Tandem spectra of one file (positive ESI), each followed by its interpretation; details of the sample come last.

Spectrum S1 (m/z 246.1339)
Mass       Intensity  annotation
229.1075   191        C11H17O5+ loss of NH3
228.1235   246        C11H18NO4+ loss of H2O
210.1129   365        C11H16NO3+ loss of 2 H2O
184.0971   427        C9H14NO3+ loss of C2H6O2
183.1019   313        C10H15O3+ loss of CH5NO2
166.0866   303        C9H12NO2+ loss of C2H8O3
141.0912   999        C8H13O2+ loss of C3H7NO3
140.1072   401        C8H14NO+ loss of C3H6O4
138.0916   250        C8H12NO+ loss of C3H8O4
123.0806   170        C8H11O+ loss of C3H9NO4
113.0962   759        C7H13O+ loss of C4H7NO4
95.0857    320        C7H11+ loss of C4H9NO5
88.0395    189        C3H6NO2+ loss of C8H14O3
83.0494    397        C5H7O+ loss of C6H13NO4
ID: Likely formula C11H19NO5 ([M+H]+, ion C11H20NO5+). Confidence 0.95. It comes off at 118 s.

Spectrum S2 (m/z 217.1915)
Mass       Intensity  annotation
217.1914   999        C11H25N2O2+ (precursor)
200.1648   56         C11H22NO2+ loss of NH3
185.1651   565        C10H21N2O+ loss of CH4O
168.1385   62         C10H18NO+ loss of CH7NO
157.0862   28
143.1627   22
142.1592   19
130.0864   43         C6H12NO2+ loss of C5H13N
125.1326   18
112.1123   22
112.0758   20
102.0551   43         C4H8NO2+ loss of C7H17N
88.0395    326        C3H6NO2+ loss of C8H19N
83.0858    46         C6H11+ loss of C5H14N2O2
ID: Ion formula C11H25N2O2+; adduct and structure open. Confidence 0.96. It comes off at 120 s.

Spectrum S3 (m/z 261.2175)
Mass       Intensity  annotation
261.2173   999        C13H29N2O3+ (precursor)
243.2068   47         C13H27N2O2+ loss of H2O
203.1756   50         C10H23N2O2+ loss of C3H6O
185.1650   560        C10H21N2O+ loss of C3H8O2
168.1384   56         C10H18NO+ loss of C3H11NO2
159.1857   363        C9H23N2+ loss of C4H6O3
142.1591   990        C9H20N+ loss of C4H9NO3
83.0857    32
ID: Likely formula C13H28N2O3 ([M+H]+, ion C13H29N2O3+). Confidence 0.93. It comes off at 121 s.

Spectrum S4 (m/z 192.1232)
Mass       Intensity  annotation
174.0912   33
113.0599   999        C6H9O2+ loss of C2H9NO2
100.1122   476        C6H14N+ loss of C2H4O4
91.0544    940        C7H7+ loss of CH11NO4
86.0966    70         C5H12N+ loss of C3H6O4
ID: Ion formula probably C8H18NO4+. Confidence 0.80. It comes off at 122 s.

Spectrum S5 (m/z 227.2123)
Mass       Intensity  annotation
227.2120   999        C13H27N2O+ (precursor)
210.1854   229        C13H24NO+ loss of NH3
154.1228   38         C9H16NO+ loss of C4H11N
142.1591   63         C9H20N+ loss of C4H7NO
140.1071   27         C8H14NO+ loss of C5H13N
125.1324   11         C9H17+ loss of C4H10N2O
112.0758   55         C6H10NO+ loss of C7H17N
98.0601    194        C5H8NO+ loss of C8H19N
86.0965    11         C5H12N+ loss of C8H15NO
86.0602    53         C4H8NO+ loss of C9H19N
83.0857    23         C6H11+ loss of C7H16N2O
ID: Likely formula C13H26N2O ([M+H]+, ion C13H27N2O+). Confidence 0.75. It comes off at 125 s.

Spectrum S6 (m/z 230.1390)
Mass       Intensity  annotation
230.1393   78         C11H20NO4+ (precursor)
172.0971   999        C8H14NO3+ loss of C3H6O
168.1022   75         C9H14NO2+ loss of C2H6O2
132.0657   119        C5H10NO3+ loss of C6H10O
128.0708   539        C6H10NO2+ loss of C5H10O2
126.0552   72         C6H8NO2+ loss of C5H12O2
125.0963   84         C8H13O+ loss of C3H7NO3
118.0500   48         C4H8NO3+ loss of C7H12O
113.0962   60         C7H13O+ loss of C4H7NO3
110.0602   99         C6H8NO+ loss of C5H12O3
107.0857   37
99.0806    150        C6H11O+ loss of C5H9NO3
97.1013    39
84.0810    214        C5H10N+ loss of C6H10O4
ID: Likely formula C11H19NO4 ([M+H]+, ion C11H20NO4+). Confidence 0.82. It comes off at 129 s.

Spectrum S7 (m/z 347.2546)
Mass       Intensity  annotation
347.2546   999        C17H35N2O5+ (precursor)
273.2173   257        C14H29N2O3+ loss of C3H6O2
271.2017   276        C14H27N2O3+ loss of C3H8O2
253.1911   19         C14H25N2O2+ loss of C3H10O3
245.2225   150        C13H29N2O2+ loss of C4H6O3
228.1961   90         C13H26NO2+ loss of C4H9NO3
227.2120   23         C13H27N2O+ loss of C4H8O4
197.1650   254        C11H21N2O+ loss of C6H14O4
171.1858   35         C10H23N2+ loss of C7H12O5
168.1385   21         C10H18NO+ loss of C7H17NO4
154.1592   243        C10H20N+ loss of C7H15NO5
142.1593   22         C9H20N+
140.1435   206        C9H18N+
104.0707   57         C4H10NO2+
ID: Likely formula C17H34N2O5 ([M+H]+, ion C17H35N2O5+). Confidence 0.86. It comes off at 129 s.

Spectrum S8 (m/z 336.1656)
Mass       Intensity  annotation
283.1539   93
273.1334   668        C13H21O6+ loss of CH5NO2
169.0861   51         C9H13O3+ loss of C5H13NO5
167.0705   999        C9H11O3+ loss of C5H15NO5
141.0911   78         C8H13O2+ loss of C6H13NO6
133.0860   106        C6H13O3+
123.0805   165        C8H11O+
123.0441   109        C7H7O2+
120.0809   31
89.0599    59         C4H9O2+
86.0966    35
ID: Likely formula C14H22O8 ([M+NH4]+, ion C14H26NO8+). Confidence 0.87. It comes off at 132 s.

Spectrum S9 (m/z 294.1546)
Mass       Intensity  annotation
277.1284   297        C12H21O7+ loss of NH3
205.0710   298        C8H13O6+ loss of C4H11NO
177.0761   47         C7H13O5+ loss of C5H11NO2
175.0968   124        C8H15O4+ loss of C4H9NO3
159.0655   710        C7H11O4+ loss of C5H13NO3
157.0863   501        C8H13O3+ loss of C4H11NO4
131.0705   999        C6H11O3+ loss of C6H13NO4
131.0341   179        C5H7O4+ loss of C7H17NO3
113.0599   155        C6H9O2+ loss of C6H15NO5
103.0391   134        C4H7O3+ loss of C8H17NO4
101.0599   39
85.0286    196        C4H5O2+
83.0494    73         C5H7O+
75.0444    280        C3H7O2+
ID: Likely formula C12H20O7 ([M+NH4]+, ion C12H24NO7+). Confidence 0.99. It comes off at 134 s.

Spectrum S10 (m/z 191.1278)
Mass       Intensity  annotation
119.0705   564        C5H11O3+ loss of C4H8O
105.0548   84         C4H9O3+ loss of C5H10O
101.0599   227        C5H9O2+ loss of C4H10O2
87.0443    999        C4H7O2+ loss of C5H12O2
ID: Likely formula C9H18O4 ([M+H]+, ion C9H19O4+). Confidence 0.91. It comes off at 136 s.
Chance of each structure for C9H18O4 [M+H]+: 0.28 1-ethoxyethyl 4-methoxybutanoate, CCOC(C)OC(=O)CCCOC | 0.05 4-[(2-methyl-1,3-dioxolan-2-yl)methoxy]butan-1-ol, CC1(COCCCCO)OCCO1 | 0.03 [(3R)-3-hydroxybutyl] (3R)-3-methoxybutanoate, COC(C)CC(=O)OCCC(C)O | 0.64 other

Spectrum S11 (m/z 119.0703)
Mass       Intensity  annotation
119.0706   48         C5H11O3+ (precursor)
105.0549   104        C4H9O3+ loss of CH2
101.0599   117        C5H9O2+ loss of H2O
87.0443    999        C4H7O2+ loss of CH4O
ID: Likely formula C5H10O3 ([M+H]+, ion C5H11O3+). Confidence 0.97. It comes off at 136 s.
Chance of each structure for C5H10O3 [M+H]+: 0.25 COC(=O)CC(C)O | 0.06 2-Methoxyethyl acetate, COCCOC(C)=O | 0.04 2-methoxyoxolan-3-ol, COC1OCCC1O | 0.65 other

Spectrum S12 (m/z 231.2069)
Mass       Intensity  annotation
231.2070   999        C12H27N2O2+ (precursor)
214.1804   33         C12H24NO2+ loss of NH3
185.1651   241        C10H21N2O+ loss of C2H6O
168.1384   25         C10H18NO+ loss of C2H9NO
158.1178   58         C8H16NO2+ loss of C4H11N
142.1593   21
116.0707   146        C5H10NO2+ loss of C7H17N
112.0758   20
102.0551   608        C4H8NO2+ loss of C8H19N
ID: Ion formula C12H27N2O2+; adduct and structure open. Confidence 0.91. It comes off at 137 s.

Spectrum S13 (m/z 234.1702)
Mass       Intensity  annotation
234.1690   93         C11H24NO4+ (precursor)
216.1597   153        C11H22NO3+ loss of H2O
172.1334   583        C9H18NO2+ loss of C2H6O2
154.1228   999        C9H16NO+ loss of C2H8O3
126.1278   48         C8H16N+ loss of C3H8O4
118.0500   256        C4H8NO3+ loss of C7H16O
116.0707   45         C5H10NO2+ loss of C6H14O2
112.1122   149        C7H14N+ loss of C4H10O4
112.0758   50         C6H10NO+ loss of C5H14O3
111.1170   551        C8H15+ loss of C3H9NO4
102.0551   51         C4H8NO2+ loss of C7H16O2
98.0966    524        C6H12N+ loss of C5H12O4
97.1013    46         C7H13+ loss of C4H11NO4
97.0650    88         C6H9O+ loss of C5H15NO3
ID: Ion formula C11H24NO4+; adduct and structure open. Class: Carboxylic acids and derivatives. Confidence 1.00. It comes off at 140 s.

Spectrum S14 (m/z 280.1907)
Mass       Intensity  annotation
280.1906   999        C16H26NO3+ (precursor)
234.1855   19         C15H24NO+ loss of CH2O2
177.1513   383        C12H19N+•
176.1435   37         C12H18N+ loss of C4H8O3
162.1278   165        C11H16N+ loss of C5H10O3
100.0757   13
ID: Ion formula C16H26NO3+; adduct and structure open. Confidence 0.98. It comes off at 142 s.

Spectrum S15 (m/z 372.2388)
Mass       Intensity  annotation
372.2383   999        C19H34NO6+ (precursor)
221.1539   29         C14H21O2+ loss of C5H13NO4
209.1538   12         C13H21O2+ loss of C6H13NO4
206.1389   29         C9H20NO4+ loss of C10H14O2
205.1313   14
176.1283   88         C8H18NO3+ loss of C11H16O3
151.1119   52         C10H15O+
130.0864   130        C6H12NO2+
123.1169   61         C9H15+
118.0863   271        C5H12NO2+
106.0863   50         C4H12NO2+
102.0915   14         C5H12NO+
99.0442    21         C5H7O2+
88.0759    13         C4H10NO+
ID: Ion formula probably C19H34NO6+. Confidence 0.65. It comes off at 146 s.

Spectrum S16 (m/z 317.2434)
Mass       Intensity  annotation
317.2447   999        C16H33N2O4+ (precursor)
271.2014   62         C14H27N2O3+ loss of C2H6O
243.2073   97         C13H27N2O2+ loss of C3H6O2
227.0919   98
199.0964   49
197.1651   73         C11H21N2O+ loss of C5H12O3
185.1651   194        C10H21N2O+ loss of C6H12O3
167.1069   85         C10H15O2+ loss of C6H18N2O2
154.1592   57         C10H20N+ loss of C6H13NO4
142.1592   212        C9H20N+ loss of C7H13NO4
133.0861   253
115.0755   314        C6H11O2+
113.0599   48         C6H9O2+
89.0599    239
ID: Ion formula probably C16H33N2O4+. Confidence 0.63. It comes off at 150 s.

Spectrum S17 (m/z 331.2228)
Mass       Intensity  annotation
331.2231   453        C16H31N2O5+ (precursor)
313.2120   210        C16H29N2O4+ loss of H2O
269.1861   944        C14H25N2O3+ loss of C2H6O2
251.1757   809        C14H23N2O2+ loss of C2H8O3
243.2072   81         C13H27N2O2+ loss of C3H4O3
223.1809   151        C13H23N2O+ loss of C3H8O4
208.1700   123        C13H22NO+ loss of C3H9NO4
140.1436   999        C9H18N+ loss of C7H13NO5
140.1072   143        C8H14NO+ loss of C8H17NO4
129.0548   80         C6H9O3+
113.0599   815        C6H9O2+
112.0759   124        C6H10NO+
98.0602    81         C5H8NO+
97.1014    117        C7H13+
ID: Likely formula C16H30N2O5 ([M+H]+, ion C16H31N2O5+). Confidence 0.94. It comes off at 151 s.

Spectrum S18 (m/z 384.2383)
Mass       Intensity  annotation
384.2386   999        C20H34NO6+ (precursor)
366.2285   19         C20H32NO5+ loss of H2O
218.1391   38         C10H20NO4+ loss of C10H14O2
216.1236   18         C10H18NO4+ loss of C10H16O2
188.1283   135        C9H18NO3+ loss of C11H16O3
186.1127   26         C9H16NO3+ loss of C11H18O3
160.0970   16
130.0864   415        C6H12NO2+
113.0598   25         C6H9O2+
88.0758    43         C4H10NO+
86.0602    19         C4H8NO+
ID: Ion formula C20H34NO6+; adduct and structure open. Confidence 0.96. It comes off at 153 s.

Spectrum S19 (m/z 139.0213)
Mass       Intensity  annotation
139.0214   999        C7H7OS+ (precursor)
111.0265   440        C6H7S+ loss of CO
109.0651   25
95.0493    111        C6H7O+ loss of CS
91.0544    112        C7H7+ loss of OS
78.0467    50         C6H6+•
ID: Ion formula C7H7OS+; adduct and structure open. Confidence 0.99. It comes off at 154 s.

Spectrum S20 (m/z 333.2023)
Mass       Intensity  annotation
287.0988   85
271.1657   130        C13H23N2O4+ loss of C2H6O2
253.1550   999        C13H21N2O3+ loss of C2H8O3
228.1599   112        C12H22NO3+ loss of C3H7NO3
227.1757   161        C12H23N2O2+ loss of C3H6O4
210.1492   144        C12H20NO2+ loss of C3H9NO4
209.1288   119
166.1230   222        C10H16NO+ loss of C5H13NO5
143.0704   98         C7H11O3+ loss of C8H18N2O3
125.1326   121        C9H17+
123.1170   288        C9H15+
88.0395    262        C3H6NO2+
86.0238    104        C3H4NO2+
83.0858    99         C6H11+
ID: Likely formula C15H28N2O6 ([M+H]+, ion C15H29N2O6+). Confidence 0.96. It comes off at 157 s.

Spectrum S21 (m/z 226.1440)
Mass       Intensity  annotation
226.1440   293        C12H20NO3+ (precursor)
208.1331   41         C12H18NO2+ loss of H2O
185.0517   319
183.0360   201
182.1178   815        C10H16NO2+ loss of C2H4O
141.1276   43         C9H17O+ loss of C3H3NO2
138.1279   208        C9H16N+ loss of C3H4O3
123.1169   250        C9H15+ loss of C3H5NO3
121.1013   155        C9H13+ loss of C3H7NO3
100.0394   114        C4H6NO2+ loss of C8H14O
97.1013    999        C7H13+ loss of C5H7NO3
88.0395    50         C3H6NO2+ loss of C9H14O
86.0239    150        C3H4NO2+ loss of C9H16O
81.0701    161        C6H9+ loss of C6H11NO3
ID: Ion formula C12H20NO3+; adduct and structure open. Confidence 0.99. It comes off at 159 s.

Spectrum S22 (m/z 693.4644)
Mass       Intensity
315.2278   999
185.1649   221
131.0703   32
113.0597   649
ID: Unknown. It comes off at 167 s.

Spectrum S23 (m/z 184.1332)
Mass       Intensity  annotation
184.1334   999        C10H18NO2+ (precursor)
166.1227   63         C10H16NO+ loss of H2O
156.1385   100        C9H18NO+ loss of CO
142.0863   38         C7H12NO2+ loss of C3H6
140.1434   217        C9H18N+ loss of CO2
128.0707   225        C6H10NO2+ loss of C4H8
123.1169   69         C9H15+ loss of CH3NO2
114.0551   52         C5H8NO2+ loss of C5H10
111.1169   62         C8H15+ loss of C2H3NO2
110.0602   58         C6H8NO+ loss of C4H10O
97.1013    55         C7H13+ loss of C3H5NO2
88.0394    99         C3H6NO2+ loss of C7H12
84.0810    390        C5H10N+ loss of C5H8O2
82.0653    41         C5H8N+ loss of C5H10O2
ID: Ion formula C10H18NO2+; adduct and structure open. Confidence 1.00. It comes off at 169 s.

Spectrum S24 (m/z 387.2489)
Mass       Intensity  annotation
387.2486   449        C19H35N2O6+ (precursor)
327.2273   49         C17H31N2O4+ loss of C2H4O2
257.1856   153        C13H25N2O3+ loss of C6H10O3
197.1646   106        C11H21N2O+ loss of C8H14O5
154.1588   36
131.0701   35
113.0595   999        C6H9O2+
90.0549    40         C3H8NO2+
ID: Likely formula C19H34N2O6 ([M+H]+, ion C19H35N2O6+). Confidence 0.97. It comes off at 169 s.

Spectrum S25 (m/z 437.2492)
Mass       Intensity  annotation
375.2128   90         C17H31N2O7+ loss of C2H6O2
357.2022   81         C17H29N2O6+ loss of C2H8O3
317.2070   480        C15H29N2O5+ loss of C4H8O4
285.1806   41         C14H25N2O4+ loss of C5H12O5
273.1807   440        C13H25N2O4+ loss of C6H12O5
255.1703   725        C13H23N2O3+ loss of C6H14O6
229.1910   82         C12H25N2O2+
212.1645   43         C12H22NO2+
185.1649   52         C10H21N2O+
168.1384   268        C10H18NO+
147.0652   999        C6H11O4+
98.0964    54         C6H12N+
88.0394    129        C3H6NO2+
75.0443    72         C3H7O2+
ID: Likely formula C19H36N2O9 ([M+H]+, ion C19H37N2O9+). Confidence 0.94. It comes off at 170 s.

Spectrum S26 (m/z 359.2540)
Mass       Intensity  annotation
359.2543   999        C18H35N2O5+ (precursor)
253.1910   41         C14H25N2O2+ loss of C4H10O3
229.1912   77         C12H25N2O2+ loss of C6H10O3
212.1646   242        C12H22NO2+ loss of C6H13NO3
185.1649   531        C10H21N2O+ loss of C8H14O4
175.0966   44         C8H15O4+ loss of C10H20N2O
168.1384   51         C10H18NO+ loss of C8H17NO4
142.1591   43         C9H20N+
113.0597   947        C6H9O2+
88.0394    57         C3H6NO2+
ID: Likely formula C18H34N2O5 ([M+H]+, ion C18H35N2O5+). Confidence 0.91. It comes off at 173 s.

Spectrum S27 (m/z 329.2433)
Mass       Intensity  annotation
329.2435   516        C17H33N2O4+ (precursor)
229.1911   47         C12H25N2O2+ loss of C5H8O2
212.1646   37
185.1650   225        C10H21N2O+ loss of C7H12O3
168.1384   31
142.1591   83         C9H20N+ loss of C8H13NO4
127.0754   999        C7H11O2+
113.0597   55         C6H9O2+
103.0754   42         C5H11O2+
83.0493    33
ID: Ion formula probably C17H33N2O4+. Confidence 0.85. It comes off at 174 s.

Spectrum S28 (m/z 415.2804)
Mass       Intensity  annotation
415.2813   999        C21H39N2O6+ (precursor)
341.2437   210        C18H33N2O4+ loss of C3H6O2
285.2172   64         C15H29N2O3+ loss of C6H10O3
247.2017   123        C12H27N2O3+ loss of C9H12O3
229.1913   123        C12H25N2O2+ loss of C9H14O4
213.1124   375        C11H17O4+
212.1647   146        C12H22NO2+
185.1650   289        C10H21N2O+
169.0861   90         C9H13O3+
142.1591   114        C9H20N+
141.0911   66         C8H13O2+
127.0754   82         C7H11O2+
123.0805   157        C8H11O+
113.0598   384        C6H9O2+
ID: Likely formula C21H38N2O6 ([M+H]+, ion C21H39N2O6+). Confidence 0.83. It comes off at 178 s.

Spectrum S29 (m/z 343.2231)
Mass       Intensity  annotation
267.1703   999        C14H23N2O3+ loss of C3H8O2
241.1912   163        C13H25N2O2+ loss of C4H6O3
224.1647   119        C13H22NO2+ loss of C4H9NO3
203.0621   49
168.1385   46         C10H18NO+ loss of C7H13NO4
125.1326   60         C9H17+
113.0598   90         C6H9O2+
112.0394   83         C5H6NO2+
100.0394   383        C4H6NO2+
83.0857    76         C6H11+
ID: Likely formula C17H30N2O5 ([M+H]+, ion C17H31N2O5+). Confidence 0.95. It comes off at 179 s.

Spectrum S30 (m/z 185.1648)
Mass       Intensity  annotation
185.1649   999        C10H21N2O+ (precursor)
168.1384   289        C10H18NO+ loss of NH3
151.1118   36
140.1434   46         C9H18N+ loss of CH3NO
126.1278   93         C8H16N+ loss of C2H5NO
126.0914   79         C7H12NO+ loss of C3H9N
123.1169   53         C9H15+ loss of CH6N2O
112.1121   176        C7H14N+ loss of C3H7NO
112.0757   165        C6H10NO+ loss of C4H11N
111.0805   34         C7H11O+ loss of C3H10N2
98.0965    109        C6H12N+ loss of C4H9NO
98.0601    64         C5H8NO+ loss of C5H13N
83.0857    112        C6H11+ loss of C4H10N2O
83.0493    50         C5H7O+ loss of C5H14N2
ID: Ion formula C10H21N2O+; adduct and structure open. Confidence 0.99. It comes off at 183 s.

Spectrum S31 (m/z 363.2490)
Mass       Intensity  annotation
345.2386   54         C17H33N2O5+ loss of H2O
287.1963   719        C14H27N2O4+ loss of C3H8O2
269.1858   143        C14H25N2O3+ loss of C3H10O3
261.2171   203        C13H29N2O3+ loss of C4H6O3
243.2067   635        C13H27N2O2+ loss of C4H8O4
226.1803   102        C13H24NO2+ loss of C4H11NO4
185.1649   999        C10H21N2O+ loss of C7H14O5
168.1384   334        C10H18NO+ loss of C7H17NO5
159.1857   82         C9H23N2+
142.1591   354        C9H20N+
126.0914   54         C7H12NO+
112.1120   48         C7H14N+
112.0757   101        C6H10NO+
98.0964    72         C6H12N+
ID: Likely formula C17H34N2O6 ([M+H]+, ion C17H35N2O6+). Confidence 0.98. It comes off at 183 s.
Chance of each structure for C17H34N2O6 [M+H]+: 0.15 O=C(NCCCCCCCCCNC(=O)OCCCO)OCCCO (in silico) | 0.85 other

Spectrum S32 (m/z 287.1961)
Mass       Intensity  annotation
287.1962   323        C14H27N2O4+ (precursor)
269.1856   179        C14H25N2O3+ loss of H2O
269.0724   424
243.2067   779        C13H27N2O2+ loss of CO2
226.1802   285        C13H24NO2+ loss of CH3NO2
205.1013   259
185.1648   999        C10H21N2O+ loss of C4H6O3
168.1383   547        C10H18NO+ loss of C4H9NO3
142.1591   199        C9H20N+ loss of C5H7NO4
126.0913   105        C7H12NO+ loss of C7H15NO3
112.1120   107        C7H14N+ loss of C7H13NO4
112.0757   186        C6H10NO+ loss of C8H17NO3
102.0550   151        C4H8NO2+ loss of C10H19NO2
98.0964    159        C6H12N+ loss of C8H15NO4
ID: Likely formula C14H26N2O4 ([M+H]+, ion C14H27N2O4+). Confidence 0.93. It comes off at 184 s.

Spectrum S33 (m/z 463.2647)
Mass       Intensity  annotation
357.2386   162        C18H33N2O5+ loss of C3H6O4
317.2072   724        C15H29N2O5+ loss of C6H10O4
273.1808   733        C13H25N2O4+ loss of C8H14O5
255.1704   799        C13H23N2O3+
229.1911   175        C12H25N2O2+
212.1647   88         C12H22NO2+
185.1649   136        C10H21N2O+
173.0810   999        C8H13O4+
168.1384   531        C10H18NO+
155.0703   235        C8H11O3+
111.0441   75         C6H7O2+
101.0598   71         C5H9O2+
98.0965    100        C6H12N+
88.0394    216        C3H6NO2+
ID: Likely formula C21H38N2O9 ([M+H]+, ion C21H39N2O9+). Confidence 0.95. It comes off at 184 s.

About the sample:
Source: Homo sapiens
MS platform: Q Exactive
Material: tooth powder
Method: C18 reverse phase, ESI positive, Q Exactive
Extract: methanol-water (1:1)
Clinical group: no disease reported
Dataset: phase2 1000 teeth
Keywords: Teeth, Stains
Accession: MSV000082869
